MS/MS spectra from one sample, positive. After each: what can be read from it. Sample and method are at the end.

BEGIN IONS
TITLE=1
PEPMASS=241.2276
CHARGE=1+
55.055 3
57.070 4 C4H9+
61.040 17
69.070 14 C5H9+
71.086 2
73.040 86 C2H5N2O+
74.043 2
83.086 11 C6H11+
85.101 2
97.101 8 C7H13+
111.117 7 C8H15+
125.133 3
198.222 5 C13H28N+ (HNCO lost)
241.228 100 precursor
END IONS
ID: The ion is C14H29N2O+. tR 249 s.

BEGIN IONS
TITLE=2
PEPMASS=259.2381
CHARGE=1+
55.055 10 C4H7+
57.070 12 C4H9+
58.066 5 C3H8N+
61.040 9
67.055 5 C5H7+
69.070 22 C5H9+
71.086 8 C5H11+
73.040 55 C2H5N2O+
81.070 13 C6H9+
83.086 19 C6H11+
85.065 7 C5H9O+
85.101 4
95.086 16 C7H11+
97.065 4 C6H9O+
97.101 16 C7H13+
99.081 5 C6H11O+
107.086 5 C8H11+
109.065 4 C7H9O+
109.101 14 C8H13+
111.081 4
111.117 7 C8H15+
113.060 5 C6H9O2+
115.076 5 C6H11O2+
121.102 5 C9H13+
123.081 4
123.117 8 C9H15+
151.112 4
198.222 46 C13H28N+ (CH3NO2 lost)
199.226 5
223.169 17
224.172 6
225.150 4
241.181 6
241.228 100 C14H29N2O+ (H2O lost)
242.231 15
259.239 4 precursor
END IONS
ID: Ion C14H31N2O2+, likely [M+H]+ of C14H30N2O2; structure open. tR 278 s.

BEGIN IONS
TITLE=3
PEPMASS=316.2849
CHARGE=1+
55.055 19 C4H7+
57.070 47 C4H9+
60.045 46
67.055 29 C5H7+
69.070 54 C5H9+
71.050 22 C4H7O+
71.086 38 C5H11+
81.070 71 C6H9+
83.086 68 C6H11+
85.065 29 C5H9O+
85.101 19 C6H13+
93.070 25 C7H9+
95.086 100 C7H11+
97.065 34 C6H9O+
97.101 59 C7H13+
99.081 36 C6H11O+
101.060 24 C5H9O2+
106.086 23
107.086 24 C8H11+
109.101 74 C8H13+
111.044 19 C6H7O2+
111.081 22 C7H11O+
111.117 28 C8H15+
113.060 40 C6H9O2+
121.102 36 C9H13+
123.117 47 C9H15+
133.102 26 C10H13+
135.117 26 C10H15+
149.060 32
150.063 27
161.133 18 C12H17+
175.149 18
245.227 17 C18H29+ (H9NO3 lost)
263.201 17
263.237 32 C18H31O+ (2 H2O + NH3 lost)
281.212 39
END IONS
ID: The ion is C18H38NO3+. tR 281 s.

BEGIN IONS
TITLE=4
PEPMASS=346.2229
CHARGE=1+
55.055 29 C4H7+
57.034 28 C3H5O+
59.050 29 C3H7O+
67.055 36 C5H7+
69.070 31 C5H9+
71.050 25 C4H7O+
74.097 29
80.948 45
81.070 37 C6H9+
83.086 24 C6H11+
90.977 25
93.070 26 C7H9+
95.086 75 C7H11+
97.065 100 C6H9O+
99.044 91 C5H7O2+
99.081 38 C6H11O+
101.060 53 C5H9O2+
107.086 21 C8H11+
109.101 71 C8H13+
111.081 86 C7H11O+
113.060 69 C6H9O2+
115.076 25 C6H11O2+
119.086 20 C9H11+
121.101 27 C9H13+
123.081 92
123.117 35 C9H15+
125.097 21 C8H13O+
135.117 20 C10H15+
137.097 51 C9H13O+
230.248 18 C14H32NO+
242.248 23
256.264 43
265.217 17
293.211 36
295.191 24
306.246 25
END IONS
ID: The ion is C17H32NO6+. tR 262 s.

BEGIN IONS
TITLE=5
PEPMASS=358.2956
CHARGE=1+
57.070 9 C4H9+
67.055 7 C5H7+
69.070 14 C5H9+
71.049 10 C4H7O+
74.097 20
81.070 22 C6H9+
83.086 17 C6H11+
85.065 7 C5H9O+
90.977 7
93.070 13 C7H9+
95.086 30 C7H11+
97.065 16 C6H9O+
97.101 9 C7H13+
99.081 13 C6H11O+
105.034 28 C7H5O+
107.086 21 C8H11+
109.102 41 C8H13+
111.081 9 C7H11O+
113.060 12 C6H9O2+
119.086 10 C9H11+
121.102 18 C9H13+
123.081 17
123.117 14 C9H15+
125.097 9 C8H13O+
133.102 9 C10H13+
135.117 17 C10H15+
139.112 8 C9H15O+
143.107 7 C8H15O2+
149.133 18 C11H17+
151.149 7 C11H19+
163.076 100 C10H11O2+
183.138 7 C11H19O2+
277.217 10 C18H29O2+ (C2H11NO2 lost)
279.232 17 C18H31O2+ (C2H9NO2 lost)
295.227 18 C18H31O3+ (C2H9NO lost)
297.243 14 C18H33O3+ (C2H7NO lost)
END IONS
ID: The ion is C20H40NO4+. tR 287 s.

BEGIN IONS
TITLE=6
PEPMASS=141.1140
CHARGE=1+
55.055 1
58.066 9 C3H8N+ (C3H5N3 lost)
67.055 1
70.065 2 C4H8N+ (C2H5N3 lost)
71.061 6 C3H7N2+ (C3H6N2 lost)
72.081 2 C4H10N+ (C2H3N3 lost)
81.070 1
83.086 1
85.076 30 C4H9N2+ (C2H4N2 lost)
86.080 2
95.086 2
97.076 1
98.071 16 C4H8N3+ (C2H5N lost)
98.097 1
99.075 1
100.112 2
112.087 35 C5H10N3+ (CH3N lost)
113.091 2
113.107 1
113.964 2
114.115 2
123.117 1
141.114 100 precursor
END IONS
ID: Ion C6H13N4+, likely [M+H]+ of C6H12N4; structure open. tR 273 s.
Structure candidates for C6H12N4 [M+H]+, most likely first: Methenamine, C1N2CN3CN1CN(C2)C3 0.30; 1,3,5,7-tetrazatricyclo[5.1.1.13,5]decane, C1N2CN1CN1CN(C1)C2 0.15; 1,3,6,8-tetrazatricyclo[4.3.1.03,8]decane, C1CN2CN3CN1CN2C3 0.05; other 0.50

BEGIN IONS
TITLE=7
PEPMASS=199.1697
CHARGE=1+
55.055 9 C4H7+
57.034 19 C3H5O+
57.070 63 C4H9+
58.066 6
62.982 10
67.055 16 C5H7+
69.070 27 C5H9+
71.049 18 C4H7O+
71.086 25 C5H11+
74.097 20
81.070 27 C6H9+
83.086 22 C6H11+
85.065 42 C5H9O+
85.101 11 C6H13+
90.977 16
93.070 10 C7H9+
95.086 30 C7H11+
97.065 8 C6H9O+
97.101 16 C7H13+
99.081 14 C6H11O+
107.086 10 C8H11+ (C4H12O2 lost)
109.101 13 C8H13+ (C4H10O2 lost)
121.101 17 C9H13+ (C3H10O2 lost)
123.081 12
123.117 15 C9H15+ (C3H8O2 lost)
131.975 26
141.092 7 C8H13O2+ (C4H10 lost)
141.139 11
158.154 7
159.969 8
163.149 11 C12H19+ (2 H2O lost)
165.091 9
170.178 9
172.076 16
181.159 13 C12H21O+ (H2O lost)
199.170 100 precursor
END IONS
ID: The ion is C12H23O2+. Possibly formed in the source. tR 269 s.

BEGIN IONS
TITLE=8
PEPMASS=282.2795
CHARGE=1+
55.055 19 C4H7+
57.070 41 C4H9+
60.045 18 C2H6NO+
67.055 15 C5H7+
69.070 65 C5H9+
71.049 10 C4H7O+
71.086 24 C5H11+
73.040 20
81.070 33 C6H9+
83.086 60 C6H11+
85.065 10 C5H9O+
85.101 18 C6H13+
95.086 39 C7H11+
97.101 42 C7H13+
99.081 10 C6H11O+
107.086 16 C8H11+
109.101 45 C8H13+
111.117 18 C8H15+
113.096 13 C7H13O+
121.101 23 C9H13+
123.081 13
123.117 31 C9H15+
125.096 10 C8H13O+
125.133 11 C9H17+
127.112 22 C8H15O+
135.117 16 C10H15+
149.133 14 C11H17+
163.148 10
189.164 12
193.196 9 C14H25+ (C4H11NO lost)
211.181 22
236.200 12
240.269 33 C16H34N+ (C2H2O lost)
265.228 10
266.212 23
282.279 100 precursor
END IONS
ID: The ion is C18H36NO+. tR 280 s.

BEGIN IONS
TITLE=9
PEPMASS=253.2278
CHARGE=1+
55.055 2 C4H7+
57.070 4 C4H9+
61.040 2
67.055 3 C5H7+
69.070 6 C5H9+
71.049 1 C4H7O+
71.086 1 C5H11+
73.040 19 C2H5N2O+
81.070 4 C6H9+
83.086 4 C6H11+
85.065 2 C5H9O+
93.070 1 C7H9+
95.086 9 C7H11+
97.065 2 C6H9O+
97.101 3 C7H13+
98.097 3 C6H12N+
107.086 2 C8H11+
109.101 8 C8H13+
111.117 2 C8H15+
112.112 2 C7H14N+
121.101 3 C9H13+
123.081 2
123.117 7 C9H15+
127.087 5 C6H11N2O+
135.117 2 C10H15+
137.133 7 C10H17+
141.103 6 C7H13N2O+
151.148 3 C11H19+
155.118 5 C8H15N2O+ (C7H14 lost)
169.134 3 C9H17N2O+ (C6H12 lost)
193.102 2
193.196 9 C14H25+ (CH4N2O lost)
210.222 3 C14H28N+ (HNCO lost)
235.205 2
237.185 4
253.228 100 precursor
END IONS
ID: The ion is C15H29N2O+. Another ion of the same compound would help confirm this. tR 291 s.

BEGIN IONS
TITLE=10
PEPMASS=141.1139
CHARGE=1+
58.066 9 C3H8N+ (C3H5N3 lost)
69.045 1
70.066 2 C4H8N+ (C2H5N3 lost)
71.061 5 C3H7N2+ (C3H6N2 lost)
72.081 1
72.937 1
81.070 1
83.086 2
85.076 30 C4H9N2+ (C2H4N2 lost)
86.080 1
95.086 1
97.065 1
98.071 16 C4H8N3+ (C2H5N lost)
98.097 1
99.075 1
100.112 1
112.087 37 C5H10N3+ (CH3N lost)
113.090 2
113.107 2
113.964 2
114.115 1
123.117 1
124.112 1
141.114 100 precursor
END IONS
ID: Ion C6H13N4+, likely [M+H]+ of C6H12N4; structure open. tR 290 s.
Structure candidates for C6H12N4 [M+H]+, most likely first: Methenamine, C1N2CN3CN1CN(C2)C3 0.30; 1,3,5,7-tetrazatricyclo[5.1.1.13,5]decane, C1N2CN1CN1CN(C1)C2 0.15; 1,3,6,8-tetrazatricyclo[4.3.1.03,8]decane, C1CN2CN3CN1CN2C3 0.05; other 0.50

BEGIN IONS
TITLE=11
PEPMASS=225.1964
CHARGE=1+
55.055 1
57.070 1
69.070 2 C5H9+
70.065 1
73.040 6 C2H5N2O+
81.070 2 C6H9+
83.086 2 C6H11+
84.081 2 C5H10N+
85.101 1
90.977 5
91.054 1
95.086 5 C7H11+
97.101 2 C7H13+
98.097 2 C6H12N+
109.101 8 C8H13+
112.112 1 C7H14N+
113.071 3 C5H9N2O+
123.117 4 C9H15+
126.128 12 C8H16N+ (C5H9NO lost)
127.087 2 C6H11N2O+ (C7H14 lost)
127.131 1
140.107 5 C8H14NO+ (C5H11N lost)
140.144 1
141.103 14 C7H13N2O+ (C6H12 lost)
142.106 1
155.118 1
165.164 7 C12H21+ (CH4N2O lost)
166.167 1
169.134 3 C9H17N2O+ (C4H8 lost)
182.191 36 C12H24N+ (HNCO lost)
183.194 5
225.196 100 precursor
END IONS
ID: Ion C13H25N2O+, likely [M+H]+ of C13H24N2O; structure open. tR 268 s.

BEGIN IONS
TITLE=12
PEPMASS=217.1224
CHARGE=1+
55.055 7 C4H7+
57.070 9 C4H9+
69.070 15 C5H9+
71.086 8 C5H11+
77.006 20
80.948 37
81.070 13 C6H9+
82.945 10
83.049 13 C5H7O+
83.086 21 C6H11+
85.065 8 C5H9O+
90.977 16
91.021 12
95.086 14 C7H11+
97.101 18 C7H13+
105.037 7
111.044 100 C6H7O2+
111.117 10
119.086 11 C9H11+ (C5H6O2 lost)
123.081 7
125.097 9 C8H13O+ (C6H4O lost)
131.086 9 C10H11+ (C4H6O2 lost)
156.094 10 C12H12+•
157.101 46 C12H13+ (C2H4O2 lost)
158.105 8
163.149 11
171.117 52 C13H15+ (CH2O2 lost)
172.121 8
173.133 10 C13H17+ (CO2 lost)
175.112 12 C12H15O+ (C2H2O lost)
181.159 8
183.102 10
189.128 38 C13H17O+ (CO lost)
199.112 20 C14H15O+ (H2O lost)
199.169 20
217.123 63 precursor
END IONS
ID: The ion is C14H17O2+. tR 257 s.

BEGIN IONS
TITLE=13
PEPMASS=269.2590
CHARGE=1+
55.055 3 C4H7+
57.070 5 C4H9+
58.066 1
61.040 16
69.070 9 C5H9+
71.086 3 C5H11+
73.040 69 C2H5N2O+
74.043 2
81.070 1
83.086 13 C6H11+
85.101 2
97.101 8 C7H13+
111.117 5 C8H15+
226.253 7 C15H32N+ (HNCO lost)
269.259 100 precursor
END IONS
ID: Ion C16H33N2O+, likely [M+H]+ of C16H32N2O; structure open. tR 287 s.

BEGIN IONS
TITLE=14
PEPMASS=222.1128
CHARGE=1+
58.066 45 C3H8N+
59.073 4
60.081 4 C3H10N+
69.070 3
79.054 5 C6H7+
81.070 6 C6H9+
91.054 15 C7H7+
93.070 14 C7H9+
95.086 6 C7H11+
96.081 7 C6H10N+
107.086 8 C8H11+
109.065 5 C7H9O+
109.102 6 C8H13+
119.049 45 C8H7O+
121.065 12 C8H9O+
121.101 14 C9H13+
123.081 14
135.044 12 C8H7O2+ (C4H9NO lost)
137.096 4 C9H13O+ (C3H3NO2 lost)
145.101 5 C11H13+ (CH3NO3 lost)
147.117 8 C11H15+ (CHNO3 lost)
149.024 100 C8H5O3+ (C4H11N lost)
150.027 5
151.112 4 C10H15O+ (C2HNO2 lost)
163.039 11 C9H7O3+ (C3H9N lost)
163.112 5 C11H15O+ (CHNO2 lost)
163.148 4
165.055 18 C9H9O3+ (C3H7N lost)
165.128 6
177.055 27 C10H9O3+ (C2H7N lost)
178.123 43 C11H16NO+ (CO2 lost)
179.126 4
187.149 5
195.081 6
205.159 7
222.113 99 precursor
END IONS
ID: The ion is C12H16NO3+. tR 263 s.
Structure candidates for C12H16NO3 [M]+, most likely first: C[N+](C)(C)CC(=O)c1ccc(C(=O)O)cc1 (in silico) 0.10; [2-(1,3-benzodioxol-5-yl)-2-oxoethyl]-trimethylazanium, C[N+](C)(C)CC(=O)c1ccc2c(c1)OCO2 0.03; other 0.87

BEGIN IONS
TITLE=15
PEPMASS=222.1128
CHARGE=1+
58.066 51 C3H8N+
59.073 5
60.081 4 C3H10N+
79.054 4 C6H7+
81.070 3 C6H9+
90.977 3
91.054 13 C7H7+
93.070 14 C7H9+
95.049 2 C6H7O+
95.086 4 C7H11+
107.086 5 C8H11+
109.065 3 C7H9O+
109.101 3 C8H13+
119.049 49 C8H7O+
120.053 6
121.065 8 C8H9O+
121.101 6 C9H13+
123.081 6
123.117 4 C9H15+ (C3HNO3 lost)
135.044 13 C8H7O2+ (C4H9NO lost)
135.117 2 C10H15+ (C2HNO3 lost)
141.959 4
147.117 3 C11H15+ (CHNO3 lost)
149.024 6 C8H5O3+ (C4H11N lost)
159.970 3
163.039 11 C9H7O3+ (C3H9N lost)
163.112 3 C11H15O+ (CHNO2 lost)
163.148 2
165.055 15 C9H9O3+ (C3H7N lost)
165.128 3
177.055 3 C10H9O3+ (C2H7N lost)
178.123 39 C11H16NO+ (CO2 lost)
179.126 3
187.148 4
205.159 5
222.113 100 precursor
END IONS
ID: The ion is C12H16NO3+. tR 280 s.
Structure candidates for C12H16NO3 [M]+, most likely first: C[N+](C)(C)CC(=O)c1ccc(C(=O)O)cc1 (in silico) 0.09; C[N+](C)(C)C(C(=O)O)C(=O)c1ccccc1 (in silico) 0.07; other 0.84

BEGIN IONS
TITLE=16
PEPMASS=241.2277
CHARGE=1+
55.055 7 C4H7+
57.070 12 C4H9+
61.040 8
67.055 1
69.070 17 C5H9+
70.074 1
71.086 12 C5H11+
73.040 46 C2H5N2O+
74.043 1
81.070 1
83.086 14 C6H11+
84.089 1
85.101 1
95.086 1
97.101 12 C7H13+
109.101 1
111.117 5 C8H15+
130.159 4 C8H20N+
198.222 47 C13H28N+ (HNCO lost)
199.226 8
224.201 4 C14H26NO+ (NH3 lost)
226.081 7
241.228 100 precursor
END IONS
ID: The ion is C14H29N2O+. tR 271 s.

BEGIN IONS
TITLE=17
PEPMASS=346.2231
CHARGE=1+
55.055 19 C4H7+
57.034 15 C3H5O+
59.050 28 C3H7O+
67.055 41 C5H7+
69.070 30 C5H9+
71.049 24 C4H7O+
74.097 23
80.948 31
81.070 42 C6H9+
83.086 25 C6H11+
85.065 25 C5H9O+
85.101 19 C6H13+
90.977 17
93.070 25 C7H9+
95.086 63 C7H11+
97.065 89 C6H9O+
97.101 18 C7H13+
99.044 64 C5H7O2+
99.081 21 C6H11O+
101.060 56 C5H9O2+
107.086 21 C8H11+
109.101 31 C8H13+
111.081 56 C7H11O+
113.060 100 C6H9O2+
113.096 27 C7H13O+
115.076 17 C6H11O2+
119.086 17 C9H11+
121.101 34 C9H13+
123.081 63
123.117 21 C9H15+
125.097 31 C8H13O+
137.097 17 C9H13O+
185.118 20 C10H17O3+
277.216 31
295.227 60
305.220 34
END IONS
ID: The ion is C17H32NO6+. tR 252 s.

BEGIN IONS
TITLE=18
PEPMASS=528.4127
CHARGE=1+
55.055 5 C4H7+
57.034 3
59.050 17 C3H7O+
69.070 14 C5H9+
71.086 4 C5H11+
83.086 7 C6H11+
87.044 20 C4H7O2+
89.060 100 C4H9O2+
90.063 4
90.977 5
91.891 5
95.086 3
97.065 4 C6H9O+
97.101 20 C7H13+
107.070 14 C4H11O3+
109.065 4
111.081 5 C7H11O+
111.117 11 C8H15+
115.075 4
123.081 7
133.086 62 C6H13O3+
134.090 5
137.096 3
151.097 20 C6H15O4+
167.107 3
169.936 3
177.112 12 C8H17O4+
193.925 3
195.123 13 C8H19O5+
221.990 3
239.149 11 C10H23O6+
283.175 9 C12H27O7+
327.202 28 C14H31O8+
328.204 9
415.926 3
464.518 3
END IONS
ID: Ion C26H58NO9+, likely [M+NH4]+ of C26H54O9; structure open. tR 276 s.
Structure candidates for C26H54O9 [M+NH4]+, most likely first: CCCCCCCCCCC(O)COCCOCCOCCOCCOCCOCCOCCO 0.15; OCCCCCCCCCCCCOCCOCCOCCOCCOCCOCCOCCO (in silico) 0.05; CCCCCCCCCCCC(O)OCCOCCOCCOCCOCCOCCOCCO (in silico) 0.03; other 0.77

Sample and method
Acquired on: Q Exactive
Study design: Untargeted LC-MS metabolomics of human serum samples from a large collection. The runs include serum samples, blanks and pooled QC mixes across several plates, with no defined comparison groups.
Run type: blank
Dataset: U19 T1000 Serum Untargeted Metabolomics
Tags: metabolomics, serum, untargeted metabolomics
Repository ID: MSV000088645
